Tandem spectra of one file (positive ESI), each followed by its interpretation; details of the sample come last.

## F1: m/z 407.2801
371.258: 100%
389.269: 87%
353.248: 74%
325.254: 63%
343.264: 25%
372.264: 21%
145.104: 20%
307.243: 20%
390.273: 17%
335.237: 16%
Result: [M+H]+ of C24H38O5. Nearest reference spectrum 3-alpha-7-beta-12-keto, C(C)(CCC(=O)O)C1CCC2C3C(O)CC4CC(O)CCC4(C)C3CC(=O)C12C; the fit is partial, so an isomer is as likely. Class: Lipids and lipid-like molecules > Steroids and steroid derivatives. Observed at 193 s.
Fragment ions: 307.243 C23H31+; 325.254 C23H33O+ (loss of CH6O4); 335.237 C24H31O+ (loss of H8O4); 343.264 C23H35O2+ (loss of CH2O2 + H2O); 353.248 C24H33O2+ (loss of 3 H2O); 371.258 C24H35O3+ (loss of 2 H2O); 389.269 C24H37O4+ (loss of H2O)

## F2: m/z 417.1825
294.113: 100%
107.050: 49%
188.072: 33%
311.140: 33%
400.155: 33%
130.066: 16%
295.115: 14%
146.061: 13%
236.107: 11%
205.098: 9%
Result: C25H25N2O4+; most likely C25H24N2O4 as [M+H]+. No structure assigned. Confidence 0.93. Observed at 173 s.
Fragment ions: 107.050 C7H7O+; 130.066 C9H8N+; 146.061 C9H8NO+; 188.072 C11H10NO2+; 205.098 C11H13N2O2+; 236.107 C16H14NO+; 294.113 C18H16NO3+; 311.140 C18H19N2O3+; 400.155 C25H22NO4+ (loss of NH3)

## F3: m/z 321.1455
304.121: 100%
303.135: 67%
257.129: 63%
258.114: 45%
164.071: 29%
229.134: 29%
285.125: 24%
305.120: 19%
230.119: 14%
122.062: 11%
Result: Ion formula C16H21N2O5+; adduct and structure open. Confidence 1.00. Observed at 162 s.
Fragment ions: 164.071 C9H10NO2+; 229.134 C14H17N2O+ (loss of C2H4O4); 230.119 C14H16NO2+ (loss of C2H5NO3); 257.129 C15H17N2O2+ (loss of CH2O2 + H2O); 258.114 C15H16NO3+ (loss of CH5NO2); 285.125 C16H17N2O3+ (loss of 2 H2O); 303.135 C16H19N2O4+ (loss of H2O); 304.121 C16H18NO5+ (loss of NH3)

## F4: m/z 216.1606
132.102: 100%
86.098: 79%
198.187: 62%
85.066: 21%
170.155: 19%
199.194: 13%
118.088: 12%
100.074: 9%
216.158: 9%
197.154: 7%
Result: C11H22NO3+; most likely C11H21NO3 as [M+H]+. No structure assigned. Class: Carboxylic acids and derivatives. Confidence 0.96. Observed at 174 s.
Fragment ions: 85.066 C5H9O+; 86.098 C5H12N+; 132.102 C6H14NO2+ (loss of C5H8O); 170.155 C10H20NO+ (loss of CH2O2)

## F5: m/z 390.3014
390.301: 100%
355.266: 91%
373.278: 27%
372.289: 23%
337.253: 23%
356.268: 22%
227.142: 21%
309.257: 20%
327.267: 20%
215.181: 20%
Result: Ion formula C24H40NO3+; adduct and structure open. Class: Steroids and steroid derivatives. Confidence 0.99. Observed at 197 s.
Fragment ions: 215.181 C16H23+; 337.253 C24H33O+ (loss of 2 H2O + NH3); 355.266 C24H35O2+ (loss of H2O + NH3); 373.278 C24H37O3+ (loss of NH3); 390.301 C24H40NO3+ (precursor)

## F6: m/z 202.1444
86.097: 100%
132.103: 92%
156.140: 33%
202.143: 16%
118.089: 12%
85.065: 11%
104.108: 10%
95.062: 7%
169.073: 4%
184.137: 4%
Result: C10H20NO3+; most likely C10H19NO3 as [M+H]+. No structure assigned. Class: Carboxylic acids and derivatives. Confidence 0.97. Observed at 161 s.
Fragment ions: 85.065 C5H9O+; 86.097 C5H12N+; 104.108 C5H14NO+ (loss of C5H6O2); 132.103 C6H14NO2+ (loss of C4H6O); 156.140 C9H18NO+ (loss of CH2O2); 202.143 C10H20NO3+ (precursor)

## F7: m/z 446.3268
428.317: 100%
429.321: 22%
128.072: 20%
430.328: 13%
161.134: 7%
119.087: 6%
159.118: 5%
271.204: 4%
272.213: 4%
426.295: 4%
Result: Ion formula C27H44NO4+; adduct and structure open. Class: Steroids and steroid derivatives. Confidence 1.00. Observed at 197 s.
Fragment ions: 119.087 C9H11+; 159.118 C12H15+; 161.134 C12H17+; 428.317 C27H42NO3+ (loss of H2O)

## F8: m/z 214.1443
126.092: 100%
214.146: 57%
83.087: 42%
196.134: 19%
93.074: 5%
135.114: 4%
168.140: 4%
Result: Ion formula C11H20NO3+; adduct and structure open. Confidence 1.00. Observed at 149 s.
Fragment ions: 83.087 C6H11+; 126.092 C7H12NO+ (loss of C4H8O2); 196.134 C11H18NO2+ (loss of H2O); 214.146 C11H20NO3+ (precursor)

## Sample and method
Source: Homo sapiens
MS platform: maXis
Preparation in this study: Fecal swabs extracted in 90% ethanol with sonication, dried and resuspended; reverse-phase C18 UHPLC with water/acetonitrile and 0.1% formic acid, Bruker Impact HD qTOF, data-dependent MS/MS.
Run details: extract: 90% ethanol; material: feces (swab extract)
Data set: AMG 500 09202016
